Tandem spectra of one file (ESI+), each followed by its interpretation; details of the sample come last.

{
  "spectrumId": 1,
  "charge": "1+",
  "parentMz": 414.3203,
  "peakList": [[104.070, 100, "C4H10NO2+"], [118.086, 6, "C5H12NO2+"], [154.049, 6, "C7H8NO3+"], [251.236, 7, "C17H31O+"], [322.274, 7, "C20H36NO2+ (C3H8O3 lost)"], [354.299, 71, "C21H40NO3+ (C2H4O2 lost)"], [355.302, 15], [382.295, 5, "C22H40NO4+ (CH4O lost)"], [394.331, 18], [395.333, 6], [412.341, 18], [414.322, 8, "C23H44NO5+ (precursor)"]]
}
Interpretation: Ion formula C23H44NO5+; adduct and structure open. Confidence 0.96. It comes off at 15.4 min.

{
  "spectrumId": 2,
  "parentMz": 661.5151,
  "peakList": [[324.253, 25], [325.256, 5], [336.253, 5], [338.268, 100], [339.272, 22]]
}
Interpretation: No annotation. It comes off at 15.4 min.

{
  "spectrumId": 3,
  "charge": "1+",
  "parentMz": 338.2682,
  "peakList": [[69.070, 2, "C5H9+"], [81.070, 4, "C6H9+"], [83.085, 1, "C6H11+"], [86.060, 1], [95.085, 5, "C7H11+"], [97.028, 2, "C5H5O2+"], [97.064, 2, "C6H9O+"], [97.101, 1, "C7H13+"], [100.075, 1, "C5H10NO+"], [107.085, 1, "C8H11+"], [109.101, 6, "C8H13+"], [110.060, 2, "C6H8NO+"], [112.075, 3, "C6H10NO+"], [123.044, 1], [123.116, 2, "C9H15+"], [124.075, 2, "C7H10NO+"], [125.059, 1, "C7H9O2+"], [126.055, 2, "C6H8NO2+"], [128.070, 8, "C6H10NO2+"], [138.054, 1, "C7H8NO2+"], [138.091, 2, "C8H12NO+"], [140.070, 28, "C7H10NO2+"], [141.073, 2], [152.070, 2, "C8H10NO2+"], [154.049, 2, "C7H8NO3+"], [154.086, 3, "C8H12NO2+"], [163.074, 1], [166.085, 11, "C9H12NO2+"], [167.089, 1], [177.090, 2, "C11H13O2+"], [180.101, 1], [194.117, 2, "C11H16NO2+"], [208.133, 2, "C12H18NO2+"], [320.257, 1, "C20H34NO2+ (H2O lost)"], [336.252, 4], [338.268, 100, "C20H36NO3+ (precursor)"]]
}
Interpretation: Ion formula C20H36NO3+; adduct and structure open. Confidence 1.00. It comes off at 15.4 min.

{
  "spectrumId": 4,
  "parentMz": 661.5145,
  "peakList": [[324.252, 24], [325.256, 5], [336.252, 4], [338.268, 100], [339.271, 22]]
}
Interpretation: Unassigned. It comes off at 15.5 min.

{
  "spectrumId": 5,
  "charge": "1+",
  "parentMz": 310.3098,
  "peakList": [[69.070, 5, "C5H9+"], [83.085, 9, "C6H11+"], [95.085, 12, "C7H11+"], [97.100, 11, "C7H13+"], [107.085, 6, "C8H11+"], [109.101, 8, "C8H13+"], [114.091, 7, "C6H12NO+"], [121.100, 5, "C9H13+"], [126.055, 5], [135.116, 7], [140.070, 16], [166.086, 12], [275.273, 12, "C20H35+ (H2O + NH3 lost)"], [293.283, 19, "C20H37O+ (NH3 lost)"], [294.286, 5], [310.310, 100, "C20H40NO+ (precursor)"]]
}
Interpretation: Ion formula C20H40NO+; adduct and structure open. Confidence 0.99. It comes off at 15.5 min.

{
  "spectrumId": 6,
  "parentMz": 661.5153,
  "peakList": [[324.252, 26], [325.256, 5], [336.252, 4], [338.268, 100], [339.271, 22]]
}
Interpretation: Not annotated. It comes off at 15.5 min.

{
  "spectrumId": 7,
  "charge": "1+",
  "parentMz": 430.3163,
  "peakList": [[90.055, 25, "C3H8NO2+"], [95.086, 3], [97.101, 3], [104.070, 100, "C4H10NO2+"], [105.074, 4], [118.086, 4], [279.267, 9, "C19H35O+"], [342.300, 5, "C20H40NO3+ (C3H4O3 lost)"], [368.315, 58, "C22H42NO3+ (CH2O3 lost)"], [369.319, 16], [370.295, 12, "C21H40NO4+ (C2H4O2 lost)"], [398.290, 14, "C22H40NO5+ (CH4O lost)"], [399.294, 4], [428.236, 4], [428.336, 6], [430.315, 32, "C23H44NO6+ (precursor)"]]
}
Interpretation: Tentative composition C23H44NO6+. Confidence 0.75. It comes off at 15.5 min.

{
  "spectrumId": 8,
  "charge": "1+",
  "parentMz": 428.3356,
  "peakList": [[83.085, 4, "C6H11+"], [90.055, 38, "C3H8NO2+"], [95.085, 5, "C7H11+"], [97.101, 4], [104.070, 54, "C4H10NO2+"], [118.086, 6, "C5H12NO2+"], [121.102, 3], [279.268, 14, "C19H35O+"], [280.270, 3], [342.299, 3], [368.315, 100, "C22H42NO3+ (C2H4O2 lost)"], [369.319, 22], [370.295, 6, "C21H40NO4+ (C3H6O lost)"], [386.327, 5, "C22H44NO4+ (C2H2O lost)"], [398.289, 6, "C22H40NO5+ (C2H6 lost)"], [426.237, 4], [428.336, 12, "C24H46NO5+ (precursor)"]]
}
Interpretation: Ion formula C24H46NO5+; adduct and structure open. Confidence 0.93. It comes off at 15.5 min.

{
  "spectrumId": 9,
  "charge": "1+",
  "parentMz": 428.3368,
  "peakList": [[69.070, 3], [81.069, 4], [83.086, 4, "C6H11+"], [90.055, 41, "C3H8NO2+"], [95.085, 5, "C7H11+"], [97.101, 6, "C7H13+"], [104.070, 36, "C4H10NO2+"], [118.086, 13, "C5H12NO2+"], [121.100, 5, "C9H13+"], [135.116, 4, "C10H15+"], [279.268, 13, "C19H35O+"], [368.315, 100, "C22H42NO3+ (C2H4O2 lost)"], [369.319, 22], [370.294, 4, "C21H40NO4+ (C3H6O lost)"], [370.320, 4], [386.325, 6, "C22H44NO4+ (C2H2O lost)"], [398.289, 5, "C22H40NO5+ (C2H6 lost)"], [428.337, 15, "C24H46NO5+ (precursor)"]]
}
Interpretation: Ion formula C24H46NO5+; adduct and structure open. Confidence 0.93. It comes off at 15.6 min.

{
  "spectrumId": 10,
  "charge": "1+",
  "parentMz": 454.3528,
  "peakList": [[81.070, 4, "C6H9+"], [83.085, 5, "C6H11+"], [90.055, 44, "C3H8NO2+"], [95.085, 7, "C7H11+"], [107.084, 4], [109.101, 5, "C8H13+"], [118.086, 5, "C5H12NO2+"], [305.283, 14, "C21H37O+"], [394.330, 100, "C24H44NO3+ (C2H4O2 lost)"], [395.333, 24], [412.342, 6, "C24H46NO4+ (C2H2O lost)"], [452.299, 5], [454.352, 12, "C26H48NO5+ (precursor)"]]
}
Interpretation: C26H48NO5+; most likely C26H47NO5 as [M+H]+. No structure assigned. Confidence 0.92. It comes off at 15.6 min.

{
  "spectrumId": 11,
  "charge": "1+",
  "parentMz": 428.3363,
  "peakList": [[90.055, 28, "C3H8NO2+"], [93.069, 5, "C7H9+"], [95.085, 8, "C7H11+"], [104.070, 49, "C4H10NO2+"], [107.085, 6, "C8H11+"], [109.101, 6, "C8H13+"], [118.086, 33, "C5H12NO2+"], [121.100, 5], [279.267, 11, "C19H35O+"], [336.289, 7, "C21H38NO2+ (C3H8O3 lost)"], [368.315, 100, "C22H42NO3+ (C2H4O2 lost)"], [369.319, 25], [386.326, 4, "C22H44NO4+ (C2H2O lost)"], [398.289, 7, "C22H40NO5+ (C2H6 lost)"], [428.336, 18, "C24H46NO5+ (precursor)"]]
}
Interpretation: Ion formula C24H46NO5+; adduct and structure open. Confidence 0.93. It comes off at 15.6 min.

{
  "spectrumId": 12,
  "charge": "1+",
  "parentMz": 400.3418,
  "peakList": [[104.070, 100, "C4H10NO2+"], [105.073, 4], [118.086, 43, "C5H12NO2+"], [368.315, 8, "C22H42NO3+ (CH4O lost)"], [382.331, 53, "C23H44NO3+ (H2O lost)"], [383.334, 13], [400.341, 74, "C23H46NO4+ (precursor)"]]
}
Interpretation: Ion formula C23H46NO4+; adduct and structure open. Class: Carboxylic acids and derivatives. Confidence 1.00. It comes off at 15.6 min.

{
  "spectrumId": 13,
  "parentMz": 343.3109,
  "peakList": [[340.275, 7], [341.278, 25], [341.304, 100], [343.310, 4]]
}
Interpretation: No annotation. It comes off at 15.6 min.

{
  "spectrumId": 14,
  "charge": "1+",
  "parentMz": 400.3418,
  "peakList": [[83.085, 3], [104.070, 100, "C4H10NO2+"], [105.074, 4], [118.086, 49, "C5H12NO2+"], [368.315, 8, "C22H42NO3+ (CH4O lost)"], [382.330, 48, "C23H44NO3+ (H2O lost)"], [383.334, 11], [400.341, 66, "C23H46NO4+ (precursor)"]]
}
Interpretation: Ion formula C23H46NO4+; adduct and structure open. Class: Carboxylic acids and derivatives. Confidence 1.00. It comes off at 15.6 min.

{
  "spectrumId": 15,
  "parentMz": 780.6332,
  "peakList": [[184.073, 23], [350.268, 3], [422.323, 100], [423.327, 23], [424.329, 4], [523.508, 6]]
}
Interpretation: Not annotated. It comes off at 15.7 min.

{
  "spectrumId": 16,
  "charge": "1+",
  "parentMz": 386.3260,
  "peakList": [[88.075, 12, "C4H10NO+"], [102.055, 15, "C4H8NO2+"], [104.070, 42, "C4H10NO2+"], [116.070, 46, "C5H10NO2+"], [130.049, 18, "C5H8NO3+"], [154.049, 7], [162.075, 37, "C6H12NO4+"], [352.248, 5], [354.300, 6, "C21H40NO3+ (CH4O lost)"], [384.274, 15], [386.326, 100, "C22H44NO4+ (precursor)"]]
}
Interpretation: Ion formula C22H44NO4+; adduct and structure open. Confidence 1.00. It comes off at 15.7 min.

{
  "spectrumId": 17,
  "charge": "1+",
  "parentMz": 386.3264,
  "peakList": [[81.070, 8, "C6H9+"], [88.076, 13, "C4H10NO+"], [95.085, 9, "C7H11+"], [102.055, 12, "C4H8NO2+"], [104.070, 46, "C4H10NO2+"], [109.101, 6, "C8H13+"], [116.070, 43, "C5H10NO2+"], [128.070, 18, "C6H10NO2+"], [130.049, 14, "C5H8NO3+"], [154.050, 18], [162.075, 38, "C6H12NO4+"], [172.059, 9], [370.272, 6], [384.274, 17], [384.301, 9], [386.325, 100, "C22H44NO4+ (precursor)"]]
}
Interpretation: Ion formula C22H44NO4+; adduct and structure open. Confidence 1.00. It comes off at 15.7 min.

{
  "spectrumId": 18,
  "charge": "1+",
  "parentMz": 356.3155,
  "peakList": [[95.085, 4], [104.070, 100, "C4H10NO2+"], [105.074, 4], [118.086, 75, "C5H12NO2+"], [119.089, 4], [144.065, 5, "C6H10NO3+"], [154.049, 3], [324.290, 7, "C20H38NO2+ (CH4O lost)"], [354.264, 5], [356.316, 19, "C21H42NO3+ (precursor)"]]
}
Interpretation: C21H42NO3+; most likely C21H41NO3 as [M+H]+. No structure assigned. Class: Carboxylic acids and derivatives. Confidence 0.97. It comes off at 15.8 min.

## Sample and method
Organism or sample type: Melophlus (sponge)
Study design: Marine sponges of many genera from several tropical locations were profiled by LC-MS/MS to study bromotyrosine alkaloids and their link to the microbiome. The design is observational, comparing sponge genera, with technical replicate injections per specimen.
Sample metadata: method: C18 reversed phase, positive ESI, Bruker ImpactII Qq-TOF; material: frozen sponge tissue; extract: dichloromethane-methanol (1:1); setting: Guam
Data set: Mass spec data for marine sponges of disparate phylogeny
